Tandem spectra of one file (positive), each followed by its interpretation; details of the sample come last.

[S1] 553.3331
553.3344, int 57 C26H45N6O7+ precursor / 440.2489, int 39 / 343.1968, int 43 C15H27N4O5+ / 326.2066, int 165 C16H28N3O4+ / 310.2115, int 45 C16H28N3O3+ / 245.1319, int 66 / 244.1284, int 999 C10H18N3O4+ / 229.1539, int 126 C11H21N2O3+ / 211.1434, int 220 C11H19N2O2+ / 183.1486, int 76 C10H19N2O+ / 147.0759, int 93 C5H11N2O3+ / 86.0961, int 43 C5H12N+ / 72.0805, int 98 C4H10N+ / 70.0649, int 139 C4H8N+
ID: Likely formula C26H44N6O7 ([M+H]+, ion C26H45N6O7+). Estimated probability 1.00. Retention 5.4 min.
Structure candidates for C26H44N6O7 [M+H]+, most likely first: CC(C)CC(N)C(=O)N1CCCC1C(=O)NC(C(=O)N1CCCC1C(=O)NC(CCC(N)=O)C(=O)O)C(C)C (17%) | CCC(C)C(N)C(=O)N1CCCC1C(=O)NC(C(=O)N1CCCC1C(=O)NC(CCC(N)=O)C(=O)O)C(C)C (in silico) (6%) | not listed (77%)

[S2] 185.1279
157.1330, int 82 C8H17N2O+ (CO lost) / 156.0762, int 46 / 117.9793, int 100 / 116.0702, int 121 C5H10NO2+ (C4H7N lost) / 111.0742, int 105 / 110.0708, int 270 / 87.0994, int 223 / 86.0961, int 999 C5H12N+ (C4H5NO2 lost) / 84.9594, int 61 / 72.0805, int 96 C4H10N+ (C5H7NO2 lost) / 70.0649, int 111 C4H8N+ (C5H9NO2 lost) / 69.0696, int 147 C5H9+ (C4H8N2O2 lost) / 57.0697, int 53 C4H9+ (C5H8N2O2 lost) / 44.0494, int 93 C2H6N+ (C7H11NO2 lost)
ID: The ion is C9H17N2O2+. Class: Carboxylic acids and derivatives. Estimated probability 0.92. Retention 5.4 min.
Structure candidates, most likely first: Leu-ala, CC(C)CC(N)C(=O)NC(C)C(=O)O as [M+H-H2O]+ (30%) | 3-methyl-6-(2-methylpropyl)piperazine-2,5-dione, CC(C)CC1NC(=O)C(C)NC1=O as [M+H]+ (6%) | 3-[(2S)-Butan-2-yl]-6-methylpiperazine-2,5-dione, CCC(C)C1NC(=O)C(C)NC1=O as [M+H]+ (3%) | not listed (61%)

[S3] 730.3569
730.3566, int 500 C35H52N7O8S+ precursor / 488.2851, int 151 / 459.2044, int 59 / 391.2326, int 50 C20H31N4O4+ / 340.1315, int 229 / 245.1683, int 63 / 245.1276, int 55 C14H17N2O2+ / 244.1648, int 999 C11H22N3O3+ / 226.1543, int 198 C11H20N3O2+ / 217.1328, int 237 C13H17N2O+ / 147.1123, int 84 C6H15N2O2+ / 129.1018, int 107 C6H13N2O+ / 89.0593, int 35 / 84.0804, int 62 C5H10N+
ID: Likely formula C35H51N7O8S ([M+H]+, ion C35H52N7O8S+). Estimated probability 0.95. Retention 5.4 min.
Structure candidates for C35H51N7O8S [M+H]+, most likely first: CSCCC(NC(=O)C1CCC(=O)N1)C(=O)N1CCCC1C(=O)NC(Cc1ccccc1)C(=O)N1CCCC1C(=O)NC(CCCCN)C(=O)O (in silico) (23%) | not listed (77%)

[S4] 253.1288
253.1290, int 156 C11H17N4O3+ precursor / 237.1340, int 108 / 236.1223, int 60 / 235.1183, int 834 C11H15N4O2+ (H2O lost) / 195.1122, int 785 C10H15N2O2+ (CH2N2O lost) / 194.1283, int 241 C10H16N3O+ (CHNO2 lost) / 156.0763, int 239 C6H10N3O2+ (C5H7NO lost) / 138.0658, int 79 C6H8N3O+ (C5H9NO2 lost) / 120.0804, int 49 C8H10N+ (C3H7N3O3 lost) / 116.0702, int 184 C5H10NO2+ (C6H7N3O lost) / 110.0709, int 999 C5H8N3+ (C6H9NO3 lost) / 86.0962, int 72 C5H12N+ (C6H5N3O3 lost) / 73.0645, int 68 C4H9O+ (C7H8N4O2 lost) / 70.0649, int 124 C4H8N+ (C7H9N3O3 lost)
ID: The ion is C11H17N4O3+. Class: Carboxylic acids and derivatives. Estimated probability 1.00. Retention 5.3 min.

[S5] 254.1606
254.1604, int 999 C11H20N5O2+ precursor / 237.1341, int 52 C11H17N4O2+ (NH3 lost) / 236.1222, int 21 / 235.1183, int 88 / 196.1159, int 21 / 195.1122, int 358 C10H15N2O2+ (CH5N3 lost) / 194.1282, int 122 C10H16N3O+ (CH4N2O lost) / 156.0763, int 28 C6H10N3O2+ (C5H10N2 lost) / 138.0657, int 11 / 116.0702, int 21 C5H10NO2+ (C6H10N4 lost) / 111.0742, int 12 / 110.0709, int 125 C5H8N3+ (C6H12N2O2 lost) / 86.0961, int 10 / 70.0649, int 18 C4H8N+ (C7H12N4O2 lost)
ID: The ion is C11H20N5O2+. Class: Carboxylic acids and derivatives. Estimated probability 0.96. Retention 5.3 min.
Structure candidates for C11H19N5O2 [M+H]+, most likely first: Verpacamide A, NC(N)=NCCCC1NC(=O)C2CCCN2C1=O (20%) | not listed (80%)

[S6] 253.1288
253.1287, int 161 C11H17N4O3+ precursor / 237.1338, int 139 / 236.1225, int 60 / 235.1182, int 857 C11H15N4O2+ (H2O lost) / 195.1121, int 878 C10H15N2O2+ (CH2N2O lost) / 194.1282, int 301 C10H16N3O+ (CHNO2 lost) / 156.0762, int 227 C6H10N3O2+ (C5H7NO lost) / 138.0657, int 84 C6H8N3O+ (C5H9NO2 lost) / 120.0803, int 43 C8H10N+ (C3H7N3O3 lost) / 116.0702, int 179 C5H10NO2+ (C6H7N3O lost) / 110.0708, int 999 C5H8N3+ (C6H9NO3 lost) / 86.0961, int 77 C5H12N+ (C6H5N3O3 lost) / 73.0645, int 63 C4H9O+ (C7H8N4O2 lost) / 70.0649, int 128 C4H8N+ (C7H9N3O3 lost)
ID: The ion is C11H17N4O3+. Class: Carboxylic acids and derivatives. Estimated probability 1.00. Retention 5.3 min.

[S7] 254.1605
254.1605, int 999 C11H20N5O2+ precursor / 237.1341, int 54 C11H17N4O2+ (NH3 lost) / 236.1222, int 16 / 235.1184, int 84 / 212.1385, int 12 / 196.1158, int 19 / 195.1122, int 367 C10H15N2O2+ (CH5N3 lost) / 194.1283, int 118 C10H16N3O+ (CH4N2O lost) / 156.0763, int 24 C6H10N3O2+ (C5H10N2 lost) / 138.0659, int 10 / 116.0703, int 17 C5H10NO2+ (C6H10N4 lost) / 110.0709, int 115 C5H8N3+ (C6H12N2O2 lost) / 86.0961, int 10 / 70.0650, int 15 C4H8N+ (C7H12N4O2 lost)
ID: The ion is C11H20N5O2+. Class: Carboxylic acids and derivatives. Estimated probability 0.96. Retention 5.3 min.
Structure candidates for C11H19N5O2 [M+H]+, most likely first: Verpacamide A, NC(N)=NCCCC1NC(=O)C2CCCN2C1=O (20%) | not listed (80%)

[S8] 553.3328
553.3341, int 55 C26H45N6O7+ precursor / 440.2491, int 39 / 343.1967, int 39 / 326.2065, int 123 C16H28N3O4+ / 310.2118, int 42 C16H28N3O3+ / 245.1320, int 64 / 244.1284, int 999 C10H18N3O4+ / 229.1539, int 114 C11H21N2O3+ / 211.1434, int 207 C11H19N2O2+ / 183.1486, int 82 C10H19N2O+ / 147.0759, int 87 C5H11N2O3+ / 86.0961, int 50 C5H12N+ / 72.0805, int 99 C4H10N+ / 70.0649, int 166 C4H8N+
ID: Likely formula C26H44N6O7 ([M+H]+, ion C26H45N6O7+). Estimated probability 0.99. Retention 5.4 min.
Structure candidates for C26H44N6O7 [M+H]+, most likely first: CC(C)CC(N)C(=O)N1CCCC1C(=O)NC(C(=O)N1CCCC1C(=O)NC(CCC(N)=O)C(=O)O)C(C)C (17%) | CCC(C)C(N)C(=O)N1CCCC1C(=O)NC(C(=O)N1CCCC1C(=O)NC(CCC(N)=O)C(=O)O)C(C)C (in silico) (6%) | not listed (77%)

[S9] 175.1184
175.1185, int 999 C6H15N4O2+ precursor / 158.0919, int 152 C6H12N3O2+ (NH3 lost) / 157.1081, int 27 C6H13N4O+ (H2O lost) / 149.0291, int 167 / 148.0269, int 44 / 147.9913, int 35 / 131.0185, int 200 / 130.0971, int 140 C5H12N3O+ (CH3NO lost) / 129.9808, int 87 / 116.0702, int 377 C5H10NO2+ (CH5N3 lost) / 112.0866, int 33 C5H10N3+ (CH5NO2 lost) / 84.9594, int 145 / 70.0649, int 272 C4H8N+ (C2H7N3O2 lost) / 60.0555, int 440
ID: [M+H]+ of C6H14N4O2. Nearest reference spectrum Arginine, N=C(N)NCCCC(N)C(=O)O; the fit is partial, so an isomer is as likely. Belongs to Organic acids and derivatives > Carboxylic acids and derivatives. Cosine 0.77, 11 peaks. Retention 5.3 min.

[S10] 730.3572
730.3569, int 480 C35H52N7O8S+ precursor / 488.2851, int 142 / 487.1995, int 31 / 459.2045, int 58 / 391.2329, int 49 C20H31N4O4+ / 340.1315, int 245 / 245.1684, int 67 / 245.1279, int 60 C14H17N2O2+ / 244.1648, int 999 C11H22N3O3+ / 226.1544, int 205 C11H20N3O2+ / 217.1329, int 246 C13H17N2O+ / 147.1124, int 88 C6H15N2O2+ / 129.1018, int 113 C6H13N2O+ / 84.0804, int 59 C5H10N+
ID: Likely formula C35H51N7O8S ([M+H]+, ion C35H52N7O8S+). Estimated probability 0.96. Retention 5.4 min.
Structure candidates for C35H51N7O8S [M+H]+, most likely first: CSCCC(NC(=O)C1CCC(=O)N1)C(=O)N1CCCC1C(=O)NC(Cc1ccccc1)C(=O)N1CCCC1C(=O)NC(CCCCN)C(=O)O (in silico) (23%) | not listed (77%)

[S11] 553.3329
553.3334, int 62 C26H45N6O7+ precursor / 343.1968, int 44 C15H27N4O5+ / 326.2065, int 178 C16H28N3O4+ / 310.2118, int 46 C16H28N3O3+ / 245.1320, int 61 / 244.1284, int 999 C10H18N3O4+ / 229.1540, int 140 C11H21N2O3+ / 211.1434, int 216 C11H19N2O2+ / 200.1385, int 39 / 183.1486, int 74 C10H19N2O+ / 147.0760, int 102 C5H11N2O3+ / 86.0961, int 45 C5H12N+ / 72.0805, int 100 C4H10N+ / 70.0649, int 149 C4H8N+
ID: Likely formula C26H44N6O7 ([M+H]+, ion C26H45N6O7+). Estimated probability 1.00. Retention 5.4 min.
Structure candidates for C26H44N6O7 [M+H]+, most likely first: CC(C)CC(N)C(=O)N1CCCC1C(=O)NC(C(=O)N1CCCC1C(=O)NC(CCC(N)=O)C(=O)O)C(C)C (17%) | CCC(C)C(N)C(=O)N1CCCC1C(=O)NC(C(=O)N1CCCC1C(=O)NC(CCC(N)=O)C(=O)O)C(C)C (in silico) (6%) | not listed (77%)

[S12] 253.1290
253.1288, int 149 C11H17N4O3+ precursor / 237.1339, int 169 / 236.1219, int 62 / 235.1183, int 810 C11H15N4O2+ (H2O lost) / 195.1122, int 999 C10H15N2O2+ (CH2N2O lost) / 194.1282, int 351 C10H16N3O+ (CHNO2 lost) / 156.0762, int 236 C6H10N3O2+ (C5H7NO lost) / 138.0658, int 90 C6H8N3O+ (C5H9NO2 lost) / 116.0702, int 168 C5H10NO2+ (C6H7N3O lost) / 111.0742, int 43 / 110.0709, int 996 C5H8N3+ (C6H9NO3 lost) / 86.0961, int 57 C5H12N+ (C6H5N3O3 lost) / 73.0645, int 52 C4H9O+ (C7H8N4O2 lost) / 70.0649, int 112 C4H8N+ (C7H9N3O3 lost)
ID: The ion is C11H17N4O3+. Class: Carboxylic acids and derivatives. Estimated probability 1.00. Retention 5.3 min.

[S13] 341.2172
341.2173, int 890 C16H29N4O4+ precursor / 323.1452, int 74 / 245.1685, int 75 / 244.1648, int 999 C11H22N3O3+ (C5H7NO lost) / 244.1296, int 107 / 226.1544, int 139 C11H20N3O2+ (C5H9NO2 lost) / 195.1122, int 76 C10H15N2O2+ (C6H14N2O2 lost) / 147.1123, int 135 C6H15N2O2+ (C10H14N2O2 lost) / 147.0759, int 71 / 129.1018, int 123 C6H13N2O+ / 126.0546, int 90 C6H8NO2+ / 110.0708, int 139 C5H8N3+ / 86.0961, int 183 C5H12N+ / 70.0649, int 838 C4H8N+
ID: [M+H]+ of C16H28N4O4. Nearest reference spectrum prolylprolyllysine, NCCCCC(NC(=O)C1CCCN1C(=O)C1CCCN1)C(=O)O; the fit is partial, so an isomer is as likely. Belongs to Organic Polymers / Polypeptides. Retention 5.3 min.

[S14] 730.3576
730.3570, int 485 C35H52N7O8S+ precursor / 488.2853, int 152 / 459.2053, int 54 C23H31N4O4S+ / 391.2332, int 53 C20H31N4O4+ / 340.1315, int 217 / 245.1685, int 53 / 245.1278, int 54 C14H17N2O2+ / 244.1648, int 999 C11H22N3O3+ / 226.1544, int 210 C11H20N3O2+ / 217.1329, int 216 C13H17N2O+ / 147.1124, int 74 C6H15N2O2+ / 129.1018, int 97 C6H13N2O+ / 89.0594, int 36 / 84.0805, int 63 C5H10N+
ID: Likely formula C35H51N7O8S ([M+H]+, ion C35H52N7O8S+). Estimated probability 0.96. Retention 5.4 min.
Structure candidates for C35H51N7O8S [M+H]+, most likely first: CSCCC(NC(=O)C1CCC(=O)N1)C(=O)N1CCCC1C(=O)NC(Cc1ccccc1)C(=O)N1CCCC1C(=O)NC(CCCCN)C(=O)O (in silico) (23%) | not listed (77%)

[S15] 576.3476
363.1764, int 344 C16H23N6O4+ / 326.2062, int 226 C16H28N3O4+ / 315.1512, int 128 / 314.1701, int 999 C14H24N3O5+ / 266.1240, int 253 C11H16N5O3+ / 251.1496, int 605 C12H19N4O2+ / 235.1181, int 219 C11H15N4O2+ / 223.1546, int 445 C11H19N4O+ / 217.1176, int 664 C9H17N2O4+ / 211.1434, int 644 C11H19N2O2+ / 183.1486, int 320 C10H19N2O+ / 116.0702, int 151 C5H10NO2+ / 110.0708, int 297 C5H8N3+ / 70.0649, int 459 C4H8N+
ID: Likely formula C28H45N7O6 ([M+H]+, ion C28H46N7O6+). Class: Polypeptides. Estimated probability 0.99. Retention 5.2 min.

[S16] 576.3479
363.1764, int 358 C16H23N6O4+ / 326.2062, int 240 C16H28N3O4+ / 315.1733, int 144 / 314.1701, int 999 C14H24N3O5+ / 266.1240, int 230 C11H16N5O3+ / 251.1496, int 717 C12H19N4O2+ / 235.1182, int 250 C11H15N4O2+ / 223.1547, int 510 C11H19N4O+ / 217.1176, int 583 C9H17N2O4+ / 211.1434, int 738 C11H19N2O2+ / 183.1486, int 345 C10H19N2O+ / 116.0702, int 177 C5H10NO2+ / 110.0708, int 339 C5H8N3+ / 70.0649, int 484 C4H8N+
ID: Likely formula C28H45N7O6 ([M+H]+, ion C28H46N7O6+). Class: Polypeptides. Estimated probability 0.99. Retention 5.3 min.

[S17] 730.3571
730.3570, int 515 C35H52N7O8S+ precursor / 488.2854, int 142 / 487.2000, int 31 / 459.2052, int 53 C23H31N4O4S+ / 391.2330, int 51 C20H31N4O4+ / 340.1316, int 235 / 245.1685, int 56 / 245.1278, int 56 C14H17N2O2+ / 244.1649, int 999 C11H22N3O3+ / 226.1544, int 190 C11H20N3O2+ / 217.1329, int 244 C13H17N2O+ / 147.1124, int 94 C6H15N2O2+ / 129.1018, int 105 C6H13N2O+ / 84.0805, int 58 C5H10N+
ID: Likely formula C35H51N7O8S ([M+H]+, ion C35H52N7O8S+). Estimated probability 0.96. Retention 5.4 min.
Structure candidates for C35H51N7O8S [M+H]+, most likely first: CSCCC(NC(=O)C1CCC(=O)N1)C(=O)N1CCCC1C(=O)NC(Cc1ccccc1)C(=O)N1CCCC1C(=O)NC(CCCCN)C(=O)O (in silico) (23%) | not listed (77%)

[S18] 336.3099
319.2828, int 42 C18H39O4+ (NH3 lost) / 151.0959, int 539 C6H15O4+ (C12H27N lost) / 133.0854, int 297 / 107.0698, int 55 C4H11O3+ / 99.1164, int 38 / 90.0626, int 27 / 89.0593, int 999 / 87.0437, int 187 C4H7O2+ / 86.0961, int 47 / 85.1008, int 190 C6H13+ / 71.0853, int 249 C5H11+ / 70.0649, int 65 / 59.0489, int 73 C3H7O+ / 57.0697, int 240 C4H9+
ID: [M+NH4]+ of C18H38O4: Triethylene Glycol Monododecyl Ether, CCCCCCCCCCCCOCCOCCOCCO, or an isomer much like it. Class: Organooxygen compounds. Estimated probability 0.90. Retention 5.2 min.
Structure candidates for C18H38O4 [M+NH4]+, most likely first: Triethylene Glycol Monododecyl Ether, CCCCCCCCCCCCOCCOCCOCCO (34%) | 2-[2-[2-(10-methylundecoxy)ethoxy]ethoxy]ethanol, CC(C)CCCCCCCCCOCCOCCOCCO (6%) | 2-[2-[2-(3-methylundecoxy)ethoxy]ethoxy]ethanol, CCCCCCCCC(C)CCOCCOCCOCCO (5%) | 2-[2-[2-(9-methylundecoxy)ethoxy]ethoxy]ethanol, CCC(C)CCCCCCCCOCCOCCOCCO (4%) | 2-[2-[2-(5-methylundecoxy)ethoxy]ethoxy]ethanol, CCCCCCC(C)CCCCOCCOCCOCCO (3%) | not listed (48%)

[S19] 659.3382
489.2329, int 56 C24H33N4O7+ (C8H14N2O2 lost) / 392.1805, int 55 C19H26N3O6+ / 387.2377, int 28 / 344.1780, int 31 / 316.1645, int 29 / 268.1648, int 80 C13H22N3O3+ / 246.1159, int 50 / 245.1126, int 999 C10H17N2O5+ / 227.1018, int 29 / 217.1328, int 195 C13H17N2O+ / 171.1122, int 30 / 169.0965, int 26 / 89.0593, int 32 / 70.0649, int 245 C4H8N+
ID: Likely formula C32H46N6O9 ([M+H]+, ion C32H47N6O9+). Class: Carboxylic acids and derivatives. Estimated probability 0.98. Retention 5.4 min.
Structure candidates for C32H46N6O9 [M+H]+, most likely first: CC(NC(=O)C(N)C(C)C)C(=O)N1CCCC1C(=O)NC(Cc1ccccc1)C(=O)N1CCCC1C(=O)NC(CCC(=O)O)C(=O)O (61%) | not listed (39%)

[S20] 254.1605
254.1605, int 999 C11H20N5O2+ precursor / 237.1340, int 51 C11H17N4O2+ (NH3 lost) / 236.1224, int 17 / 235.1183, int 70 / 212.1385, int 13 / 196.1158, int 23 / 195.1122, int 364 C10H15N2O2+ (CH5N3 lost) / 194.1282, int 120 C10H16N3O+ (CH4N2O lost) / 156.0764, int 24 C6H10N3O2+ (C5H10N2 lost) / 138.0658, int 10 / 116.0702, int 16 C5H10NO2+ (C6H10N4 lost) / 111.0742, int 10 / 110.0709, int 100 C5H8N3+ (C6H12N2O2 lost) / 70.0650, int 13
ID: The ion is C11H20N5O2+. Class: Carboxylic acids and derivatives. Estimated probability 0.96. Retention 5.4 min.
Structure candidates for C11H19N5O2 [M+H]+, most likely first: Verpacamide A, NC(N)=NCCCC1NC(=O)C2CCCN2C1=O (20%) | not listed (80%)

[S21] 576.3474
573.3128, int 133 / 363.1766, int 331 C16H23N6O4+ / 326.2066, int 202 / 315.1737, int 125 / 314.1703, int 999 / 266.1241, int 236 C11H16N5O3+ / 251.1497, int 510 C12H19N4O2+ / 235.1183, int 213 C11H15N4O2+ / 223.1548, int 400 C11H19N4O+ / 217.1177, int 569 C9H17N2O4+ / 211.1435, int 554 C11H19N2O2+ / 183.1487, int 292 C10H19N2O+ / 110.0709, int 319 C5H8N3+ / 70.0649, int 473 C4H8N+
ID: Likely formula C28H45N7O6 ([M+H]+, ion C28H46N7O6+). Class: Polypeptides. Estimated probability 0.99. Retention 5.2 min.

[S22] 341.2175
341.2173, int 848 C16H29N4O4+ precursor / 323.1451, int 88 / 266.1240, int 76 / 244.1647, int 999 C11H22N3O3+ (C5H7NO lost) / 244.1298, int 99 / 226.1542, int 145 C11H20N3O2+ (C5H9NO2 lost) / 147.1123, int 131 C6H15N2O2+ (C10H14N2O2 lost) / 147.0759, int 73 / 129.1018, int 104 C6H13N2O+ / 126.0545, int 86 C6H8NO2+ / 110.0708, int 139 C5H8N3+ / 86.0961, int 191 C5H12N+ / 84.0805, int 87 C5H10N+ / 70.0649, int 885 C4H8N+
ID: C16H28N4O4, [M+H]+: prolylprolyllysine or an isomer (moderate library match). NCCCCC(NC(=O)C1CCCN1C(=O)C1CCCN1)C(=O)O. Class: Polypeptides. Retention 5.3 min.

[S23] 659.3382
489.2332, int 59 C24H33N4O7+ (C8H14N2O2 lost) / 392.1806, int 60 C19H26N3O6+ / 387.2388, int 24 / 344.1777, int 29 / 316.1648, int 29 / 273.1595, int 24 / 268.1649, int 90 C13H22N3O3+ / 246.1162, int 52 / 245.1127, int 999 / 227.1019, int 25 / 217.1328, int 203 C13H17N2O+ / 171.1123, int 29 / 169.0967, int 29 / 70.0649, int 255 C4H8N+
ID: Likely formula C32H46N6O9 ([M+H]+, ion C32H47N6O9+). Class: Carboxylic acids and derivatives. Estimated probability 0.98. Retention 5.4 min.
Structure candidates for C32H46N6O9 [M+H]+, most likely first: CC(NC(=O)C(N)C(C)C)C(=O)N1CCCC1C(=O)NC(Cc1ccccc1)C(=O)N1CCCC1C(=O)NC(CCC(=O)O)C(=O)O (61%) | not listed (39%)

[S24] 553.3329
553.3342, int 62 C26H45N6O7+ precursor / 343.1967, int 40 C15H27N4O5+ / 326.2065, int 147 C16H28N3O4+ / 310.2117, int 42 C16H28N3O3+ / 245.1319, int 62 / 244.1284, int 999 C10H18N3O4+ / 229.1539, int 116 C11H21N2O3+ / 211.1434, int 211 C11H19N2O2+ / 200.1387, int 39 / 183.1486, int 80 C10H19N2O+ / 147.0760, int 99 C5H11N2O3+ / 86.0961, int 44 C5H12N+ / 72.0805, int 107 C4H10N+ / 70.0649, int 147 C4H8N+
ID: Likely formula C26H44N6O7 ([M+H]+, ion C26H45N6O7+). Estimated probability 1.00. Retention 5.4 min.
Structure candidates for C26H44N6O7 [M+H]+, most likely first: CC(C)CC(N)C(=O)N1CCCC1C(=O)NC(C(=O)N1CCCC1C(=O)NC(CCC(N)=O)C(=O)O)C(C)C (17%) | CCC(C)C(N)C(=O)N1CCCC1C(=O)NC(C(=O)N1CCCC1C(=O)NC(CCC(N)=O)C(=O)O)C(C)C (in silico) (6%) | not listed (77%)

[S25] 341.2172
341.2173, int 844 C16H29N4O4+ precursor / 323.1452, int 70 / 245.1685, int 65 / 244.1648, int 999 C11H22N3O3+ (C5H7NO lost) / 244.1304, int 68 / 226.1544, int 147 C11H20N3O2+ (C5H9NO2 lost) / 147.1123, int 135 C6H15N2O2+ (C10H14N2O2 lost) / 147.0760, int 65 / 129.1018, int 100 C6H13N2O+ / 126.0545, int 84 C6H8NO2+ / 110.0708, int 105 C5H8N3+ / 86.0961, int 157 C5H12N+ / 84.0805, int 63 C5H10N+ / 70.0649, int 752 C4H8N+
ID: C16H28N4O4, [M+H]+: prolylprolyllysine or an isomer (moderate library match). NCCCCC(NC(=O)C1CCCN1C(=O)C1CCCN1)C(=O)O. Compound class: Polypeptides. Retention 5.3 min.

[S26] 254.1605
254.1604, int 999 C11H20N5O2+ precursor / 237.1341, int 52 C11H17N4O2+ (NH3 lost) / 236.1218, int 15 / 235.1183, int 65 / 220.1078, int 9 / 212.1386, int 10 / 196.1160, int 21 / 195.1122, int 361 C10H15N2O2+ (CH5N3 lost) / 194.1282, int 125 C10H16N3O+ (CH4N2O lost) / 156.0763, int 19 C6H10N3O2+ (C5H10N2 lost) / 138.0655, int 7 / 116.0703, int 14 / 110.0709, int 85 C5H8N3+ (C6H12N2O2 lost) / 70.0650, int 8
ID: The ion is C11H20N5O2+. Class: Carboxylic acids and derivatives. Estimated probability 0.96. Retention 5.4 min.
Structure candidates for C11H19N5O2 [M+H]+, most likely first: Verpacamide A, NC(N)=NCCCC1NC(=O)C2CCCN2C1=O (20%) | not listed (80%)

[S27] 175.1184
175.1185, int 999 C6H15N4O2+ precursor / 158.0919, int 159 C6H12N3O2+ (NH3 lost) / 157.1080, int 32 C6H13N4O+ (H2O lost) / 149.0291, int 121 / 148.0269, int 38 / 131.0185, int 180 / 130.0971, int 143 C5H12N3O+ (CH3NO lost) / 129.9808, int 88 / 116.0702, int 390 C5H10NO2+ (CH5N3 lost) / 112.0865, int 42 C5H10N3+ (CH5NO2 lost) / 84.9594, int 105 / 72.0805, int 35 C4H10N+ (C2H5N3O2 lost) / 70.0649, int 276 C4H8N+ (C2H7N3O2 lost) / 60.0555, int 469
ID: Level 3: C6H14N4O2 | [M+H]+ | Arginine or isomer | N=C(N)NCCCC(N)C(=O)O. (Organic acids and derivatives / Carboxylic acids and derivatives). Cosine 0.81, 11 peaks. Retention 5.4 min.

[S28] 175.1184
175.1184, int 999 C6H15N4O2+ precursor / 158.0919, int 157 C6H12N3O2+ (NH3 lost) / 157.1077, int 29 C6H13N4O+ (H2O lost) / 149.0290, int 148 / 148.0268, int 45 / 147.9912, int 32 / 131.0184, int 180 / 130.0970, int 132 C5H12N3O+ (CH3NO lost) / 129.9807, int 82 / 116.0702, int 376 C5H10NO2+ (CH5N3 lost) / 84.9594, int 137 / 72.0806, int 31 C4H10N+ (C2H5N3O2 lost) / 70.0649, int 273 C4H8N+ (C2H7N3O2 lost) / 60.0554, int 438
ID: Likely formula C6H14N4O2 ([M+H]+, ion C6H15N4O2+). Class: Carboxylic acids and derivatives. Estimated probability 0.93. Retention 5.4 min.
Structure candidates for C6H14N4O2 [M+H]+, most likely first: Arginine, NC(N)=NCCCC(N)C(=O)O (33%) | not listed (67%)

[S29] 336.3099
319.2833, int 44 C18H39O4+ (NH3 lost) / 151.0960, int 533 C6H15O4+ (C12H27N lost) / 133.0854, int 287 / 107.0698, int 61 C4H11O3+ / 99.1164, int 34 / 90.0627, int 30 / 89.0594, int 999 / 87.0437, int 193 C4H7O2+ / 86.0961, int 61 / 85.1009, int 205 C6H13+ / 71.0853, int 235 C5H11+ / 70.0649, int 75 / 59.0490, int 90 C3H7O+ / 57.0697, int 255 C4H9+
ID: [M+NH4]+ of C18H38O4: Triethylene Glycol Monododecyl Ether, CCCCCCCCCCCCOCCOCCOCCO, or an isomer much like it. Class: Organooxygen compounds. Estimated probability 0.90. Retention 5.2 min.
Structure candidates for C18H38O4 [M+NH4]+, most likely first: Triethylene Glycol Monododecyl Ether, CCCCCCCCCCCCOCCOCCOCCO (34%) | 2-[2-[2-(10-methylundecoxy)ethoxy]ethoxy]ethanol, CC(C)CCCCCCCCCOCCOCCOCCO (6%) | 2-[2-[2-(3-methylundecoxy)ethoxy]ethoxy]ethanol, CCCCCCCCC(C)CCOCCOCCOCCO (5%) | 2-[2-[2-(9-methylundecoxy)ethoxy]ethoxy]ethanol, CCC(C)CCCCCCCCOCCOCCOCCO (4%) | 2-[2-[2-(5-methylundecoxy)ethoxy]ethoxy]ethanol, CCCCCCC(C)CCCCOCCOCCOCCO (3%) | not listed (48%)

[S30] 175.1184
175.1185, int 999 C6H15N4O2+ precursor / 158.0919, int 143 C6H12N3O2+ (NH3 lost) / 157.1079, int 34 C6H13N4O+ (H2O lost) / 149.0290, int 155 / 148.0269, int 39 / 147.9913, int 47 / 131.0185, int 176 / 130.0970, int 129 C5H12N3O+ (CH3NO lost) / 129.9807, int 85 / 116.0702, int 383 C5H10NO2+ (CH5N3 lost) / 112.0865, int 33 C5H10N3+ (CH5NO2 lost) / 84.9594, int 142 / 70.0649, int 270 C4H8N+ (C2H7N3O2 lost) / 60.0555, int 429
ID: Level 3: C6H14N4O2 | [M+H]+ | Arginine or isomer | N=C(N)NCCCC(N)C(=O)O. Compound class: Organic acids and derivatives > Carboxylic acids and derivatives. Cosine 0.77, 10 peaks. Retention 5.3 min.

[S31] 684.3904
427.2899, int 41 / 357.2205, int 46 / 356.2170, int 468 / 329.1811, int 61 C14H25N4O5+ / 245.1126, int 50 C10H17N2O5+ / 244.1387, int 39 / 243.1332, int 867 C11H19N2O4+ / 231.1166, int 52 / 230.1129, int 999 C9H16N3O4+ / 215.1383, int 66 C10H19N2O3+ / 213.0866, int 72 / 185.1643, int 64 C10H21N2O+ / 89.0594, int 47 C4H9O2+ / 86.0961, int 205 C5H12N+
ID: Likely formula C31H53N7O10 ([M+H]+, ion C31H54N7O10+). Class: Carboxylic acids and derivatives. Estimated probability 0.93. Retention 5.4 min.

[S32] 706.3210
429.2158, int 101 / 428.2124, int 999 C18H30N5O7+ / 410.2024, int 22 / 341.1808, int 30 / 331.1602, int 215 C13H23N4O6+ / 323.1703, int 59 C15H23N4O4+ / 279.1154, int 69 / 251.1206, int 71 C13H19N2OS+ / 234.1078, int 30 / 226.1179, int 50 C10H16N3O3+ / 217.0812, int 36 / 216.0972, int 30 / 195.1122, int 27 / 89.0594, int 24
ID: Likely formula C32H47N7O9S ([M+H]+, ion C32H48N7O9S+). Class: Polypeptides. Estimated probability 0.94. Retention 5.4 min.
Structure candidates for C32H47N7O9S [M+H]+, most likely first: CSCCC(N)C(=O)NC(Cc1ccccc1)C(=O)N1CCCC1C(=O)N1CCCC1C(=O)NC(CCC(N)=O)C(=O)NC(CO)C(=O)O (in silico) (19%) | not listed (81%)

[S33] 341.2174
341.2173, int 864 C16H29N4O4+ precursor / 323.1450, int 76 / 245.1684, int 72 / 244.1648, int 999 C11H22N3O3+ (C5H7NO lost) / 244.1300, int 92 / 226.1545, int 148 C11H20N3O2+ (C5H9NO2 lost) / 147.1124, int 127 C6H15N2O2+ (C10H14N2O2 lost) / 147.0760, int 76 / 129.1018, int 119 C6H13N2O+ / 126.0545, int 76 C6H8NO2+ / 110.0708, int 138 C5H8N3+ / 86.0961, int 195 C5H12N+ / 84.0805, int 79 C5H10N+ / 70.0649, int 840 C4H8N+
ID: Formula C16H28N4O4, ion [M+H]+. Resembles prolylprolyllysine (NCCCCC(NC(=O)C1CCCN1C(=O)C1CCCN1)C(=O)O) but not peak for peak; possibly an isomer. Belongs to Polypeptides. Retention 5.3 min.

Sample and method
Organism: Archangium primigenium
Mass spectrometer: Orbitrap Fusion
Method: Orbitrap Fusion
Data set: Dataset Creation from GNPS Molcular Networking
